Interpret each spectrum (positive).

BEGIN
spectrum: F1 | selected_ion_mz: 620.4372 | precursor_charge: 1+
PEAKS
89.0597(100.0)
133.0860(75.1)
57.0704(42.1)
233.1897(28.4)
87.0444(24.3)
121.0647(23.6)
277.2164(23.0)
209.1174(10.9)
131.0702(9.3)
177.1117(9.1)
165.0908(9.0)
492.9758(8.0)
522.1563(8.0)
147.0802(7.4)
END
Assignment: Likely formula C32H58O10 ([M+NH4]+, ion C32H62NO10+). Retention 6.4 min.
Ranked candidates for C32H58O10 [M+NH4]+: Igepal CA, CC(C)(C)CC(C)(C)c1ccc(OCCOCCOCCOCCOCCOCCOCCOCCOCCO)cc1: 0.48; CCCCCCCCc1ccc(OCCOCCOCCOCCOCCOCCOCCOCCOCCO)cc1: 0.10; not listed: 0.42
Assigned peaks: 277.2164: C18H29O2+; 233.1897: C16H25O+; 209.1174: C12H17O3+; 177.1117: C8H17O4+; 165.0908: C10H13O2+; 147.0802: C10H11O+; 133.0860: C6H13O3+; 131.0702: C6H11O3+; 121.0647: C8H9O+; 89.0597: C4H9O2+; 87.0444: C4H7O2+; 57.0704: C4H9+

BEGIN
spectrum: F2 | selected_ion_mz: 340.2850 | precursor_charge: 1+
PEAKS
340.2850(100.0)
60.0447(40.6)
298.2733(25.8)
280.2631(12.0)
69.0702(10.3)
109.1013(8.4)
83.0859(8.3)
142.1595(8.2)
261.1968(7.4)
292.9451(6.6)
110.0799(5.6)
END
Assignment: Composition C20H38NO3+; not identified further. Retention 7.2 min.
Assigned peaks: 340.2850: precursor; 298.2733: C18H36NO2+ (C2H2O lost); 280.2631: C18H34NO+ (C2H4O2 lost); 142.1595: C9H20N+; 109.1013: C8H13+; 83.0859: C6H11+; 69.0702: C5H9+; 60.0447: C2H6NO+

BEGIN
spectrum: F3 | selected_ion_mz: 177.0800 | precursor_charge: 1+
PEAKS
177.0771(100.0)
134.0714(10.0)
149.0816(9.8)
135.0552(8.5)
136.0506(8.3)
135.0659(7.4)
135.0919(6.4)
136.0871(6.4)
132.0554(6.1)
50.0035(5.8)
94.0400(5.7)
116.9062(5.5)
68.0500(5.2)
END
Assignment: Composition C8H9N4O+; not identified further. Retention 11.7 min.
Assigned peaks: 177.0771: precursor; 149.0816: C7H9N4+ (CO lost); 136.0506: C6H6N3O+ (C2H3N lost); 135.0659: C6H7N4+ (C2H2O lost); 135.0552: C7H7N2O+ (CH2N2 lost); 134.0714: C7H8N3+ (HNCO lost); 132.0554: C7H6N3+ (CH3NO lost); 94.0400: C4H4N3+ (C4H5NO lost); 68.0500: C4H6N+

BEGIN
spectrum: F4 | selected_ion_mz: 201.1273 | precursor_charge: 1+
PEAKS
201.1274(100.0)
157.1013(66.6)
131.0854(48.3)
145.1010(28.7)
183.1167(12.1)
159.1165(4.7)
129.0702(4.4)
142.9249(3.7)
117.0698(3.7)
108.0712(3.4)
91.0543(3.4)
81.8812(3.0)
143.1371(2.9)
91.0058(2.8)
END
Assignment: Composition C14H17O+; not identified further. Retention 6.6 min.
Assigned peaks: 201.1274: precursor; 183.1167: C14H15+ (H2O lost); 159.1165: C12H15+ (C2H2O lost); 157.1013: C12H13+ (C2H4O lost); 145.1010: C11H13+ (C3H4O lost); 131.0854: C10H11+ (C4H6O lost); 129.0702: C10H9+ (C4H8O lost); 117.0698: C9H9+ (C5H8O lost); 91.0543: C7H7+

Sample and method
Organism or sample type: Mus musculus
Acquired on: Q Exactive
Strain: C57BL/6N
Method: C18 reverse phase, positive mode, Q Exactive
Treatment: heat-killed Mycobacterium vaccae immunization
Time: day 64
Social defeat: yes
Setting: chronic disruption of rhythms
Latitude and longitude as deposited: 40.10 N, 107.25 W
Material: blood plasma
Project: ONR Primary - plasma
